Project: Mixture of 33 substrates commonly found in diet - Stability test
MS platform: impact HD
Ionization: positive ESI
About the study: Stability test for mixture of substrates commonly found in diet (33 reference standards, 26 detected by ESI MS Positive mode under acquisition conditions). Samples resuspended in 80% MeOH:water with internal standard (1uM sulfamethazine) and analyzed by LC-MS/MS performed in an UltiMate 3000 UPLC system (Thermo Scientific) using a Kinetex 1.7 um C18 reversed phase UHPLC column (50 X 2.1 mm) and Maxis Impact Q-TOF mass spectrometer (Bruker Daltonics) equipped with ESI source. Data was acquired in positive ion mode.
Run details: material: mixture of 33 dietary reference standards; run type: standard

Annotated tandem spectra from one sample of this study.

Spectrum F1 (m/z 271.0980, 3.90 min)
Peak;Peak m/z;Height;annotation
1;123.046;999;C7H7O2+
2;121.065;580;C8H9O+
3;177.056;557;C10H9O3+ (loss of C6H6O)
4;151.040;507;C8H7O3+
5;95.051;502;C6H7O+
6;107.051;305;C7H7O+
7;149.061;277;C9H9O2+
8;213.093;171;C14H13O2+ (loss of C2H2O2)
9;119.048;167;
10;121.030;167;C7H5O2+
Result: Level 3: related to the [M+H]+ ion of Dihydrodaidzein, O=C1c2ccc(O)cc2OCC1c1ccc(O)cc1, with +CH2 (+14.0157 Da). That gives C16H14O4 ([M+H]+). The formula is firmer than the structure.

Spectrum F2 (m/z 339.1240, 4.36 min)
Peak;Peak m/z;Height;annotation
1;147.045;999;C9H7O2+ coumaroyl acylium
2;177.056;590;C10H9O3+ feruloyl acylium
3;145.030;445;C9H5O2+
4;223.077;243;C15H11O2+
5;119.051;212;
6;255.103;200;C16H15O3+ (loss of C4H4O2)
7;131.050;113;C9H7O+
8;195.082;99;C14H11O+
9;148.049;89;
10;117.035;89;
Result: Level 2: Demethoxycurcumin | C20H18O5 | [M+H]+ | COc1cc(C=CC(=O)CC(=O)C=Cc2ccc(O)cc2)ccc1O. Compound class: Phenylpropanoids and polyketides / Diarylheptanoids.

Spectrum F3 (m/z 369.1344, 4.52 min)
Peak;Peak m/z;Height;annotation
1;177.056;999;C10H9O3+
2;145.030;621;C9H5O2+
3;161.061;186;C10H9O2+
4;253.087;179;C16H13O3+
5;285.114;178;C17H17O4+ (loss of C4H4O2)
6;117.035;114;C8H5O+
7;149.061;110;C9H9O2+
8;178.059;93;
9;146.034;75;
10;136.053;75;
Result: Level 2: curcumin | C21H20O6 | [M+H]+ | COc1cc(C=CC(=O)CC(=O)C=Cc2ccc(O)c(OC)c2)ccc1O Could also be COc1cc(C=CC(=O)C=C(O)C=Cc2ccc(O)c(OC)c2)ccc1O. Belongs to Phenylpropanoids and polyketides / Diarylheptanoids.

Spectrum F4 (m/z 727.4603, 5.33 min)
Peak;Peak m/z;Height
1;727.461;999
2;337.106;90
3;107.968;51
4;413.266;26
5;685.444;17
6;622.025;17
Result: Not annotated.

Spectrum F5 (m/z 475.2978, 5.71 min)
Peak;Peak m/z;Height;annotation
1;307.110;999;C16H20O4P+
2;363.173;855;C20H28O4P+
3;251.048;834;C12H12O4P+
4;364.177;189;
5;308.113;168;
6;252.053;131;
7;419.238;69;C24H36O4P+ (loss of C4H8)
8;365.182;32;
9;175.017;27;
10;309.116;23;
Result: Ion C28H44O4P+, likely [M+H]+ of C28H43O4P; structure open. Class: Organic phosphoric acids and derivatives. Estimated probability 0.90.
Ranked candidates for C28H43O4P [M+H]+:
  bis(2,4-ditert-butylphenyl) hydrogen phosphate, CC(C)(C)c1ccc(OP(=O)(O)Oc2ccc(C(C)(C)C)cc2C(C)(C)C)c(C(C)(C)C)c1 0.30
  bis(2,6-ditert-butylphenyl) hydrogen phosphate, CC(C)(C)c1cccc(C(C)(C)C)c1OP(=O)(O)Oc1c(C(C)(C)C)cccc1C(C)(C)C 0.07
  CC(C)(C)CC(C)(C)c1ccc(OP(=O)(O)Oc2ccc(C(C)(C)CC(C)(C)C)cc2)cc1 0.04
  bis(3,5-ditert-butylphenyl) hydrogen phosphate, CC(C)(C)c1cc(OP(=O)(O)Oc2cc(C(C)(C)C)cc(C(C)(C)C)c2)cc(C(C)(C)C)c1 0.03
  other 0.56

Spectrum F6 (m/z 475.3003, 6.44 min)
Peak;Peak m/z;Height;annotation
1;307.110;999;C16H20O4P+
2;251.049;570;
3;363.175;496;C20H28O4P+
4;364.178;236;
5;308.116;165;
6;419.231;60;
Result: Ion C28H44O4P+, likely [M+H]+ of C28H43O4P; structure open. Class: Organic phosphoric acids and derivatives. Estimated probability 0.90.
Ranked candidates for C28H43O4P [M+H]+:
  bis(2,4-ditert-butylphenyl) hydrogen phosphate, CC(C)(C)c1ccc(OP(=O)(O)Oc2ccc(C(C)(C)C)cc2C(C)(C)C)c(C(C)(C)C)c1 0.30
  bis(2,6-ditert-butylphenyl) hydrogen phosphate, CC(C)(C)c1cccc(C(C)(C)C)c1OP(=O)(O)Oc1c(C(C)(C)C)cccc1C(C)(C)C 0.07
  CC(C)(C)CC(C)(C)c1ccc(OP(=O)(O)Oc2ccc(C(C)(C)CC(C)(C)C)cc2)cc1 0.04
  bis(3,5-ditert-butylphenyl) hydrogen phosphate, CC(C)(C)c1cc(OP(=O)(O)Oc2cc(C(C)(C)C)cc(C(C)(C)C)c2)cc(C(C)(C)C)c1 0.03
  other 0.56

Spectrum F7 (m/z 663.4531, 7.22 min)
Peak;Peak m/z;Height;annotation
1;495.266;999;C30H40O4P+
2;551.328;698;
3;607.389;319;
4;496.267;314;
5;608.393;249;
6;663.463;230;C42H64O4P+ (precursor)
7;552.333;177;
8;439.199;121;
9;531.255;93;
10;293.170;69;
Result: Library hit: Tris(2,4-di-tert-butylphenyl)phosphate; C42H63O4P; [M+H]+; CC(C)(C)c1ccc(OP(=O)(Oc2ccc(C(C)(C)C)cc2C(C)(C)C)Oc2ccc(C(C)(C)C)cc2C(C)(C)C)c(C(C)(C)C)c1. (Organic phosphoric acids and derivatives)

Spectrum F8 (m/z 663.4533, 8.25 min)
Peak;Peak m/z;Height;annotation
1;495.267;999;C30H40O4P+
2;551.329;747;C34H48O4P+
3;607.391;328;
4;552.332;322;
5;439.203;308;
6;496.270;271;
7;608.396;173;
8;663.453;151;C42H64O4P+ (precursor)
9;497.271;91;
10;383.144;61;C22H24O4P+
Result: Tris(2,4-di-tert-butylphenyl)phosphate, C42H63O4P, [M+H]+, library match (level 2). SMILES CC(C)(C)c1ccc(OP(=O)(Oc2ccc(C(C)(C)C)cc2C(C)(C)C)Oc2ccc(C(C)(C)C)cc2C(C)(C)C)c(C(C)(C)C)c1. Belongs to Organic phosphoric acids and derivatives.
